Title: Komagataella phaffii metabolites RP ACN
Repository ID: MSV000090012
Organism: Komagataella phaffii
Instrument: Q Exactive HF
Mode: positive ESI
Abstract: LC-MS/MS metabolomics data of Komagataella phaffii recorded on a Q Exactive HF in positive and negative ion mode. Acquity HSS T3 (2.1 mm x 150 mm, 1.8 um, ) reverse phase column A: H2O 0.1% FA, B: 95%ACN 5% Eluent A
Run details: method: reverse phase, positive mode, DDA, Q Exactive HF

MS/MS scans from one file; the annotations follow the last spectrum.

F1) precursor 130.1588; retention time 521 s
strong (>30%): 88.1120 [C5H14N+] 130.1590 [C8H20N+ precursor]
weak (<5%): 74.0963 [C4H12N+]
F2) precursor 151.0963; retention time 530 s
strong (>30%): 89.0596 [C4H9O2+] 128.0192
medium (5-30%): 100.0241 105.0030 146.0295 151.0945
weak (<5%): 86.9925 107.0701 [C4H11O3+] 107.0852 118.0346
F3) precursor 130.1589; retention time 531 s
strong (>30%): 88.1120 [C5H14N+] 130.1589 [C8H20N+ precursor]
weak (<5%): 74.0963 [C4H12N+]
F4) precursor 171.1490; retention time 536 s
strong (>30%): 72.0443 [C3H6NO+] 89.0708 [C3H9N2O+] 171.1490 [C9H19N2O+ precursor]
medium (5-30%): 55.0544 [C4H7+] 83.0854 [C6H11+] 88.9524 111.0803 [C7H11O+]
weak (<5%): 106.9628 125.0960 [C8H13O+] 157.0496
F5) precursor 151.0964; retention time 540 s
strong (>30%): 89.0596 [C4H9O2+] 128.0193
medium (5-30%): 100.0241 105.0031 123.0803 146.0298 151.0953 [C6H15O4+ precursor]
weak (<5%): 86.0968 90.9273 130.0862 140.8435
F6) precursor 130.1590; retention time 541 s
strong (>30%): 88.1121 [C5H14N+] 130.1591 [C8H20N+ precursor]
weak (<5%): 74.0964 [C4H12N+]
F7) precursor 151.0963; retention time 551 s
strong (>30%): 89.0596 [C4H9O2+]
medium (5-30%): 100.0241 105.0032 118.0347 128.0192 146.0296
F8) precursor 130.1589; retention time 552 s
strong (>30%): 88.1120 [C5H14N+] 130.1590 [C8H20N+ precursor]
weak (<5%): 74.0964 [C4H12N+]
F9) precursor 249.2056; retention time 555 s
strong (>30%): 59.0493 [C3H7O+] 89.0596 [C4H9O2+]
medium (5-30%): 55.0543 [C4H7+] 57.0700 [C4H9+] 73.0647 [C4H9O+] 101.0961 [C6H13O+] 107.0702 [C4H11O3+] 117.0909 [C6H13O2+] 133.0858 [C6H13O3+] 145.1221 [C8H17O2+] 195.1228
weak (<5%): 83.0854 [C6H11+] 177.1118 [C8H17O4+]
F10) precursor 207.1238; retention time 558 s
strong (>30%): 165.1134 [C8H13N4+] 207.1238 [C10H15N4O+ precursor]
medium (5-30%): 73.0648 [C4H9O+] 83.0603 [C4H7N2+] 89.0597 124.0868 [C6H10N3+] 148.0867 [C8H10N3+] 166.0975 [C8H12N3O+]
F11) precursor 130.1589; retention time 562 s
strong (>30%): 88.1120 [C5H14N+] 130.1590 [C8H20N+ precursor]
weak (<5%): 74.0964 [C4H12N+]
F12) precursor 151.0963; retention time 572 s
strong (>30%): 89.0596 [C4H9O2+]
medium (5-30%): 95.0856 100.0241 105.0033 118.0349 123.0802 128.0192 146.0296 151.0953 [C6H15O4+ precursor]
weak (<5%): 83.9007 109.9798 123.0137
F13) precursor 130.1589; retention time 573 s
strong (>30%): 88.1120 [C5H14N+] 130.1590 [C8H20N+ precursor]
F14) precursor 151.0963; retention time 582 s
strong (>30%): 89.0596 [C4H9O2+] 128.0190
medium (5-30%): 93.0695 100.0241 105.0033 107.0699 [C4H11O3+] 118.0349 146.0298 151.0947 [C6H15O4+ precursor]
weak (<5%): 123.0802 149.0436
F15) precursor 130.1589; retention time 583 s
strong (>30%): 88.1120 [C5H14N+] 130.1589 [C8H20N+ precursor]
weak (<5%): 74.0964 [C4H12N+]
F16) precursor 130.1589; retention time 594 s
strong (>30%): 88.1120 [C5H14N+] 130.1589 [C8H20N+ precursor]
F17) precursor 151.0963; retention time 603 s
strong (>30%): 89.0596 [C4H9O2+] 128.0192
medium (5-30%): 95.0857 100.0242 105.0032 107.0850 118.0347 146.0298
weak (<5%): 57.0524 86.9926 87.9132
F18) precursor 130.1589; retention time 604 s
strong (>30%): 88.1120 [C5H14N+] 130.1590 [C8H20N+ precursor]

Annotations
F1 (130.1588): Ion formula C8H20N+; adduct and structure open. Class: Organonitrogen compounds. Estimated probability 1.00.
F2 (151.0963): Ion C6H15O4+, likely [M+H]+ of C6H14O4; structure open. Class: Organooxygen compounds.
Structure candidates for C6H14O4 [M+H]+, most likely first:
Triethylene glycol, OCCOCCOCCO (0.58)
none of these (0.42)
F3 (130.1589): Ion formula C8H20N+; adduct and structure open. Class: Organonitrogen compounds.
F4 (171.1490): Ion C9H19N2O+, likely [M+H]+ of C9H18N2O; structure open.
Structure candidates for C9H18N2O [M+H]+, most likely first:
3-Cyclohexyl-1,1-dimethylurea, CN(C)C(=O)NC1CCCCC1 (0.33)
none of these (0.67)
F5 (151.0964): Ion formula C6H15O4+; adduct and structure open. Class: Organooxygen compounds. Possibly formed in the source.
F6 (130.1590): Ion formula C8H20N+; adduct and structure open. Class: Organonitrogen compounds.
F7 (151.0963): Ion C6H15O4+, likely [M+H]+ of C6H14O4; structure open. Class: Organooxygen compounds. Estimated probability 0.96.
Structure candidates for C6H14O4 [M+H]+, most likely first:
Triethylene glycol, OCCOCCOCCO (0.57)
none of these (0.43)
F8 (130.1589): Ion formula C8H20N+; adduct and structure open. Class: Organonitrogen compounds.
F9 (249.2056): Ion C13H29O4+, likely [M+H]+ of C13H28O4; structure open. Class: Organooxygen compounds. Estimated probability 0.99.
Structure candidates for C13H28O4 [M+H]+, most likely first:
1-[2-[2-(2-propoxyethoxy)ethoxy]ethoxy]butane, CCCCOCCOCCOCCOCCC (0.10)
none of these (0.90)
F10 (207.1238): Ion C10H15N4O+, likely [M+H]+ of C10H14N4O; structure open.
F11 (130.1589): Ion formula C8H20N+; adduct and structure open. Class: Organonitrogen compounds. Estimated probability 1.00.
F12 (151.0963): Ion C6H15O4+, likely [M+H]+ of C6H14O4; structure open. Class: Organooxygen compounds.
Structure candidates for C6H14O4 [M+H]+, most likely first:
Triethylene glycol, OCCOCCOCCO (0.58)
none of these (0.42)
F13 (130.1589): Ion formula C8H20N+; adduct and structure open. Class: Organonitrogen compounds.
F14 (151.0963): Ion C6H15O4+, likely [M+H]+ of C6H14O4; structure open. Class: Organooxygen compounds. Estimated probability 0.98.
Structure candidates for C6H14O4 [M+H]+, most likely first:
Triethylene glycol, OCCOCCOCCO (0.58)
none of these (0.42)
F15 (130.1589): Ion formula C8H20N+; adduct and structure open. Class: Organonitrogen compounds.
F16 (130.1589): Ion formula C8H20N+; adduct and structure open. Class: Organonitrogen compounds.
F17 (151.0963): Ion C6H15O4+, likely [M+H]+ of C6H14O4; structure open. Class: Organooxygen compounds.
Structure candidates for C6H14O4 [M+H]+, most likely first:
Triethylene glycol, OCCOCCOCCO (0.58)
none of these (0.42)
F18 (130.1589): Ion formula C8H20N+; adduct and structure open. Class: Organonitrogen compounds. Estimated probability 1.00.
